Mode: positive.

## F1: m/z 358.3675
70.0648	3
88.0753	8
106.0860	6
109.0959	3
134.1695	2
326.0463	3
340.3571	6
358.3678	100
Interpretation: Ion formula C22H48NO2+; adduct and structure open. Retention 2.9 min. Energy setting: 35.
Peak formulas, by exact mass: 340.3571 = C22H46NO+ (loss of H2O); 358.3678 = C22H48NO2+ precursor

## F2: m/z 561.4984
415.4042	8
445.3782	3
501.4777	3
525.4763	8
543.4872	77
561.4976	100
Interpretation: Likely formula C35H64N2O3 ([M+H]+, ion C35H65N2O3+). Retention 2.8 min. Energy setting: 35.
Peak formulas, by exact mass: 415.4042 = C28H51N2+ (loss of C7H14O3); 445.3782 = C28H49N2O2+ (loss of C7H16O); 525.4763 = C35H61N2O+ (loss of 2 H2O); 543.4872 = C35H63N2O2+ (loss of H2O); 561.4976 = C35H65N2O3+ precursor
Candidates for C35H64N2O3 [M+H]+, with the chance of each: CCCCCCCCCCCCC(O)C1CCC(C(O)CCCCCCCCCCCCCc2ncccn2)O1 (in silico), p=0.10; CCCCCCCCCCCCCC(O)C1CCC(C(O)CCCCCCCCCCCCc2ncccn2)O1 (in silico), p=0.03; other, p=0.87

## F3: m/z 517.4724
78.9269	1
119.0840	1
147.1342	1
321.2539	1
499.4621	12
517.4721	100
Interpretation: Formula only (level 4): C33H60N2O2, [M+H]+. Retention 3.0 min. Energy setting: 35.
Peak formulas, by exact mass: 321.2539 = C19H33N2O2+ (loss of C14H28); 499.4621 = C33H59N2O+ (loss of H2O); 517.4721 = C33H61N2O2+ precursor

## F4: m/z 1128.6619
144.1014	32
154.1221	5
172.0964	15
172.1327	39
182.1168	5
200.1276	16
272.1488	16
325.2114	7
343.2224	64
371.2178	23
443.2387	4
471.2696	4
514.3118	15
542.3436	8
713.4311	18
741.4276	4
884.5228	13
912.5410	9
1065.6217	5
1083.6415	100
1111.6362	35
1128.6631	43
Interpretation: Putatively valinomycin (C54H90N6O18, [M+NH4]+): N1=C(O)C(C(C)C)OC(=O)C(C(C)C)N=C(O)C(C)OC(=O)C(C(C)C)N=C(O)C(C(C)C)OC(=O)C(C(C)C)N=C(O)C(C)OC(=O)C(C(C)C)N=C(O)C(C(C)C)OC(=O)C(C(C)C)N=C(O)C(C)OC(=O)C1C(C)C. Retention 3.0 min. Energy setting: 35.
Peak formulas, by exact mass: 144.1014 = C7H14NO2+; 154.1221 = C9H16NO+; 172.0964 = C8H14NO3+; 172.1327 = C9H18NO2+; 182.1168 = C10H16NO2+; 200.1276 = C10H18NO3+; 884.5228 = C43H74N5O14+; 1083.6415 = C53H91N6O17+ (loss of CH3NO); 1111.6362 = C54H91N6O18+ (loss of NH3); 1128.6631 = C54H94N7O18+ precursor

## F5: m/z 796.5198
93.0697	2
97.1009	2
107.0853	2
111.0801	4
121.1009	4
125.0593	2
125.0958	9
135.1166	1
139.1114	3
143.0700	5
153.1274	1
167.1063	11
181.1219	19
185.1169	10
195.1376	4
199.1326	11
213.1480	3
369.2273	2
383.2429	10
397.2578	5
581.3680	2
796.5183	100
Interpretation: C43H70O12, [M+NH4]+: Trinactin or an isomer (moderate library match). CCC1CC2CCC(O2)C(C)C(=O)OC(CC)CC2CCC(O2)C(C)C(=O)OC(CC)CC2CCC(O2)C(C)C(=O)OC(C)CC2CCC(O2)C(C)C(=O)O1. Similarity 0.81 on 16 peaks. Retention 2.7 min. Energy setting: 35.
Peak formulas, by exact mass: 93.0697 = C7H9+; 107.0853 = C8H11+; 111.0801 = C7H11O+; 121.1009 = C9H13+; 125.0958 = C8H13O+; 135.1166 = C10H15+; 143.0700 = C7H11O3+; 153.1274 = C10H17O+; 167.1063 = C10H15O2+; 181.1219 = C11H17O2+; 185.1169 = C10H17O3+; 199.1326 = C11H19O3+; 383.2429 = C21H35O6+; 397.2578 = C22H37O6+; 796.5183 = C43H74NO12+ precursor

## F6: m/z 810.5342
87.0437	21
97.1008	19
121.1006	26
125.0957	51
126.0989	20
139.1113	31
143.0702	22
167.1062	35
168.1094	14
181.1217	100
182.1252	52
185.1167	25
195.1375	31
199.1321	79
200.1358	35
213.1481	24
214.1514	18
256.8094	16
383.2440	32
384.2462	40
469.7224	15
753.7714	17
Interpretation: Ion formula C44H76NO12+; adduct and structure open. Retention 2.9 min. Energy setting: 35.
Peak formulas, by exact mass: 87.0437 = C4H7O2+; 97.1008 = C7H13+; 121.1006 = C9H13+; 125.0957 = C8H13O+; 139.1113 = C9H15O+; 143.0702 = C7H11O3+; 167.1062 = C10H15O2+; 181.1217 = C11H17O2+; 185.1167 = C10H17O3+; 195.1375 = C12H19O2+; 199.1321 = C11H19O3+; 213.1481 = C12H21O3+; 383.2440 = C24H33NO3+•

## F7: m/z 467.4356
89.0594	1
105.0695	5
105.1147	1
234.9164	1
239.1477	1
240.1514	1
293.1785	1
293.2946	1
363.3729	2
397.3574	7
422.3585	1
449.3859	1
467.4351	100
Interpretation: Likely formula C32H55N2 ([M]+, ion C32H55N2+). Likely class: Azoles. Retention 2.8 min. Energy setting: 35.
Peak formulas, by exact mass: 105.0695 = C8H9+; 293.2946 = C19H37N2+ (loss of C13H18); 363.3729 = C24H47N2+ (loss of C8H8); 397.3574 = C27H45N2+ (loss of C5H10); 467.4351 = C32H55N2+ precursor
Candidates for C32H55N2 [M]+, with the chance of each: CCCCCCCCCCCCCCCCc1n(CCCCC)cc[n+]1CCc1ccccc1 (in silico), p=0.21; other, p=0.79

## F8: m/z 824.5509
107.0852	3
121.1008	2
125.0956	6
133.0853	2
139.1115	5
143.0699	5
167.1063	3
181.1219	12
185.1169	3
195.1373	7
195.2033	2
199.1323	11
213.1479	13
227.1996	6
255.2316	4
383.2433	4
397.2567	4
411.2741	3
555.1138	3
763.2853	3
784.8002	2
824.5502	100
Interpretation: Ion formula C45H78NO12+; adduct and structure open. Retention 3.0 min. Energy setting: 35.
Peak formulas, by exact mass: 107.0852 = C8H11+; 121.1008 = C9H13+; 125.0956 = C8H13O+; 139.1115 = C9H15O+; 143.0699 = C7H11O3+; 167.1063 = C10H15O2+; 181.1219 = C11H17O2+; 185.1169 = C10H17O3+; 195.1373 = C12H19O2+; 199.1323 = C11H19O3+; 213.1479 = C12H21O3+; 227.1996 = C14H27O2+; 255.2316 = C16H31O2+; 383.2433 = C24H33NO3+•; 397.2567 = C22H37O6+; 411.2741 = C23H39O6+; 824.5502 = C45H78NO12+ precursor

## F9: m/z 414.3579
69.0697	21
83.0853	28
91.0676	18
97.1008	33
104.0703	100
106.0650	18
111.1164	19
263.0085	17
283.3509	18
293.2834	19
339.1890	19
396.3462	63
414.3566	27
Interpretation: Ion formula C24H48NO4+; adduct and structure open. Likely class: Carboxylic acids and derivatives. Retention 2.8 min. Energy setting: 35.
Peak formulas, by exact mass: 69.0697 = C5H9+; 83.0853 = C6H11+; 97.1008 = C7H13+; 104.0703 = C4H10NO2+; 106.0650 = C7H8N+; 111.1164 = C8H15+; 293.2834 = C20H37O+ (loss of C4H11NO3); 396.3462 = C24H46NO3+ (loss of H2O); 414.3566 = C24H48NO4+ precursor

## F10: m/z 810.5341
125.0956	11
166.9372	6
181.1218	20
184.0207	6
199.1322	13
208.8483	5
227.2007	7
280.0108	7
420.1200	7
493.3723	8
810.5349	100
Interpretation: Likely formula C44H72O12 ([M+NH4]+, ion C44H76NO12+). Retention 3.1 min. Energy setting: 35.
Peak formulas, by exact mass: 125.0956 = C8H13O+; 181.1218 = C11H17O2+; 199.1322 = C11H19O3+; 227.2007 = C14H27O2+; 493.3723 = C26H53O8+; 810.5349 = C44H76NO12+ precursor
Candidates for C44H72O12 [M+NH4]+, with the chance of each: Tetranactin, CCC1CC2CCC(O2)C(C)C(=O)OC(CC)CC2CCC(O2)C(C)C(=O)OC(CC)CC2CCC(O2)C(C)C(=O)OC(CC)CC2CCC(O2)C(C)C(=O)O1, p=0.48; CCC1CC2CCC(O2)C(C)C(=O)OC(C(C)C)CC2CCC(O2)C(C)C(=O)OC(CC)CC2CCC(O2)C(C)C(=O)OC(C)CC2CCC(O2)C(C)C(=O)O1, p=0.17; CCC1CC2CCC(O2)C(C)C(=O)OC(C)CC2CCC(O2)C(C)C(=O)OC(C(C)C)CC2CCC(O2)C(C)C(=O)OC(CC)CC2CCC(O2)C(C)C(=O)O1, p=0.09; other, p=0.26

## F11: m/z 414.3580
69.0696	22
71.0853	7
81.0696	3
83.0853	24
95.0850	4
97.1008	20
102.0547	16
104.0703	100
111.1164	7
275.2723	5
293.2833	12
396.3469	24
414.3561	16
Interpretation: Ion formula C24H48NO4+; adduct and structure open. Retention 2.7 min. Energy setting: 35.
Peak formulas, by exact mass: 69.0696 = C5H9+; 71.0853 = C5H11+; 83.0853 = C6H11+; 97.1008 = C7H13+; 102.0547 = C4H8NO2+; 104.0703 = C4H10NO2+; 111.1164 = C8H15+; 293.2833 = C20H37O+ (loss of C4H11NO3); 396.3469 = C24H46NO3+ (loss of H2O); 414.3561 = C24H48NO4+ precursor

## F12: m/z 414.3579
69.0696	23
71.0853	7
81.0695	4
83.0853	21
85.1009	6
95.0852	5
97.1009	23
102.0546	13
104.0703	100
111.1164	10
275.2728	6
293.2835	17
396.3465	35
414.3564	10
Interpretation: Ion formula C24H48NO4+; adduct and structure open. Retention 2.8 min. Energy setting: 35.
Peak formulas, by exact mass: 69.0696 = C5H9+; 71.0853 = C5H11+; 83.0853 = C6H11+; 85.1009 = C6H13+; 95.0852 = C7H11+; 97.1009 = C7H13+; 102.0546 = C4H8NO2+; 104.0703 = C4H10NO2+; 111.1164 = C8H15+; 293.2835 = C20H37O+ (loss of C4H11NO3); 396.3465 = C24H46NO3+ (loss of H2O); 414.3564 = C24H48NO4+ precursor

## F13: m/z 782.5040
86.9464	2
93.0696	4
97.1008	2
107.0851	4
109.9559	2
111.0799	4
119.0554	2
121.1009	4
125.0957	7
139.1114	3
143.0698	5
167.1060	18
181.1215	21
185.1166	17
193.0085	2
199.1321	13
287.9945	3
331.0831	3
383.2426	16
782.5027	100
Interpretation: [M+NH4]+ of C42H68O12. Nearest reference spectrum Dinactin, CCC1CC2CCC(O2)C(C)C(=O)OC(C)CC2CCC(O2)C(C)C(=O)OC(CC)CC2CCC(O2)C(C)C(=O)OC(C)CC2CCC(O2)C(C)C(=O)O1; the fit is partial, so an isomer is as likely. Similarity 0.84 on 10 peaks. Retention 2.7 min. Energy setting: 35.
Peak formulas, by exact mass: 93.0696 = C7H9+; 111.0799 = C7H11O+; 121.1009 = C9H13+; 125.0957 = C8H13O+; 143.0698 = C7H11O3+; 167.1060 = C10H15O2+; 181.1215 = C11H17O2+; 185.1166 = C10H17O3+; 199.1321 = C11H19O3+; 383.2426 = C21H35O6+; 782.5027 = C42H72NO12+ precursor

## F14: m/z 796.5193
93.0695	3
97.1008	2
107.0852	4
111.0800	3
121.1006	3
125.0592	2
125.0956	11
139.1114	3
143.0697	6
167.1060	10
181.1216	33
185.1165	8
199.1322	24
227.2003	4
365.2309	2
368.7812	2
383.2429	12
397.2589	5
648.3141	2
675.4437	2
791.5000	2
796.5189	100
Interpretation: Tentative: Trinactin (C43H70O12, [M+NH4]+), CCC1CC2CCC(O2)C(C)C(=O)OC(CC)CC2CCC(O2)C(C)C(=O)OC(CC)CC2CCC(O2)C(C)C(=O)OC(C)CC2CCC(O2)C(C)C(=O)O1, or a close isomer. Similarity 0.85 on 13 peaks. Retention 2.9 min. Energy setting: 35.
Peak formulas, by exact mass: 93.0695 = C7H9+; 107.0852 = C8H11+; 111.0800 = C7H11O+; 121.1006 = C9H13+; 125.0956 = C8H13O+; 143.0697 = C7H11O3+; 167.1060 = C10H15O2+; 181.1216 = C11H17O2+; 185.1165 = C10H17O3+; 199.1322 = C11H19O3+; 365.2309 = C21H33O5+; 383.2429 = C21H35O6+; 397.2589 = C25H35NO3+•; 796.5189 = C43H74NO12+ precursor

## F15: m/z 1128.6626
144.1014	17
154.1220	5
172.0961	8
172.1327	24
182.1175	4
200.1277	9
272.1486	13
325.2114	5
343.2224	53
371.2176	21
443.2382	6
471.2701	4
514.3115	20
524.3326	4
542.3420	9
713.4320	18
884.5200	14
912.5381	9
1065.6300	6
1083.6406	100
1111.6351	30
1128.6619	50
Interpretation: Neutral formula C54H90N6O18 ([M+NH4]+); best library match valinomycin, SMILES CC1OC(=O)C(C(C)C)N=C(O)C(C(C)C)OC(=O)C(C(C)C)N=C(O)C(C)OC(=O)C(C(C)C)N=C(O)C(C(C)C)OC(=O)C(C(C)C)N=C(O)C(C)OC(=O)C(C(C)C)N=C(O)C(C(C)C)OC(=O)C(C(C)C)N=C1O. Retention 3.1 min. Energy setting: 35.
Peak formulas, by exact mass: 144.1014 = C7H14NO2+; 154.1220 = C9H16NO+; 172.0961 = C8H14NO3+; 172.1327 = C9H18NO2+; 182.1175 = C10H16NO2+; 200.1277 = C10H18NO3+; 272.1486 = C13H22NO5+; 1065.6300 = C53H89N6O16+ (loss of CH5NO2); 1083.6406 = C53H91N6O17+ (loss of CH3NO); 1111.6351 = C54H91N6O18+ (loss of NH3); 1128.6619 = C54H94N7O18+ precursor

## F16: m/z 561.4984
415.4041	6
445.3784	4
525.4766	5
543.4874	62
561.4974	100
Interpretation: Likely formula C35H64N2O3 ([M+H]+, ion C35H65N2O3+). Retention 2.8 min. Energy setting: 35.
Peak formulas, by exact mass: 415.4041 = C28H51N2+ (loss of C7H14O3); 445.3784 = C28H49N2O2+ (loss of C7H16O); 525.4766 = C35H61N2O+ (loss of 2 H2O); 543.4874 = C35H63N2O2+ (loss of H2O); 561.4974 = C35H65N2O3+ precursor
Candidates for C35H64N2O3 [M+H]+, with the chance of each: CCCCCCCCCCCCC(O)C1CCC(C(O)CCCCCCCCCCCCCc2ncccn2)O1 (in silico), p=0.10; CCCCCCCCCCCCCC(O)C1CCC(C(O)CCCCCCCCCCCCc2ncccn2)O1 (in silico), p=0.03; other, p=0.87

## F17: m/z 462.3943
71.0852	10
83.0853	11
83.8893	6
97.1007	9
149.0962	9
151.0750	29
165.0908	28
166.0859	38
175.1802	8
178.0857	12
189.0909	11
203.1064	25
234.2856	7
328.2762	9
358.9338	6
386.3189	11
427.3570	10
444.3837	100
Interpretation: Tentative composition C29H52NO3+. Retention 3.1 min. Energy setting: 35.
Peak formulas, by exact mass: 71.0852 = C5H11+; 83.0853 = C6H11+; 97.1007 = C7H13+; 149.0962 = C10H13O+; 151.0750 = C9H11O2+; 165.0908 = C10H13O2+; 166.0859 = C9H12NO2+; 178.0857 = C10H12NO2+; 189.0909 = C12H13O2+; 203.1064 = C13H15O2+; 427.3570 = C29H47O2+ (loss of H2O + NH3); 444.3837 = C29H50NO2+ (loss of H2O)

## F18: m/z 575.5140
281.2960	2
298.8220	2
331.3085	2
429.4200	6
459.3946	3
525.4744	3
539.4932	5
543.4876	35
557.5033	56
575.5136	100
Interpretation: Tentative composition C36H67N2O3+. Retention 3.0 min. Energy setting: 35.
Peak formulas, by exact mass: 429.4200 = C29H53N2+ (loss of C7H14O3); 459.3946 = C29H51N2O2+ (loss of C7H16O); 525.4744 = C35H61N2O+ (loss of CH6O2); 539.4932 = C36H63N2O+ (loss of 2 H2O); 543.4876 = C35H63N2O2+ (loss of CH4O); 557.5033 = C36H65N2O2+ (loss of H2O); 575.5136 = C36H67N2O3+ precursor

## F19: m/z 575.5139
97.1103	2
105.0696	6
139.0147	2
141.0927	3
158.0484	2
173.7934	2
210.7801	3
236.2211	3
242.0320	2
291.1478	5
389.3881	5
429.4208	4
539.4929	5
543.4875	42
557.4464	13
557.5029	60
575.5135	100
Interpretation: Best formula C36H66N2O3 as [M+H]+; not identified further. Retention 3.1 min. Energy setting: 35.
Peak formulas, by exact mass: 105.0696 = C8H9+; 389.3881 = C26H49N2+ (loss of C10H18O3); 429.4208 = C29H53N2+ (loss of C7H14O3); 539.4929 = C36H63N2O+ (loss of 2 H2O); 543.4875 = C35H63N2O2+ (loss of CH4O); 557.5029 = C36H65N2O2+ (loss of H2O); 575.5135 = C36H67N2O3+ precursor

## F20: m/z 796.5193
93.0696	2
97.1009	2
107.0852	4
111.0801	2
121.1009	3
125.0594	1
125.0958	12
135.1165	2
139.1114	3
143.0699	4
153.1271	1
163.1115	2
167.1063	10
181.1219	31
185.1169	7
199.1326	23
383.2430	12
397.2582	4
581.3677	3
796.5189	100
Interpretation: [M+NH4]+, C43H70O12, CCC1CC2CCC(O2)C(C)C(=O)OC(CC)CC2CCC(O2)C(C)C(=O)OC(CC)CC2CCC(O2)C(C)C(=O)OC(C)CC2CCC(O2)C(C)C(=O)O1, Trinactin [level 2]. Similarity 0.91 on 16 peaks. Retention 2.8 min. Energy setting: 35.
Peak formulas, by exact mass: 93.0696 = C7H9+; 107.0852 = C8H11+; 111.0801 = C7H11O+; 121.1009 = C9H13+; 125.0958 = C8H13O+; 135.1165 = C10H15+; 143.0699 = C7H11O3+; 153.1271 = C10H17O+; 163.1115 = C11H15O+; 167.1063 = C10H15O2+; 181.1219 = C11H17O2+; 185.1169 = C10H17O3+; 199.1326 = C11H19O3+; 383.2430 = C21H35O6+; 397.2582 = C22H37O6+; 796.5189 = C43H74NO12+ precursor

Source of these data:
Organism: Homo sapiens
Acquired on: Obitrap ID-X Tribrid
Clinical group: deceased body donor
Decomposition stage: Skeletonised
Time: 219 days post-mortem
Method: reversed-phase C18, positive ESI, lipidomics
Material: tibial bone
Dataset: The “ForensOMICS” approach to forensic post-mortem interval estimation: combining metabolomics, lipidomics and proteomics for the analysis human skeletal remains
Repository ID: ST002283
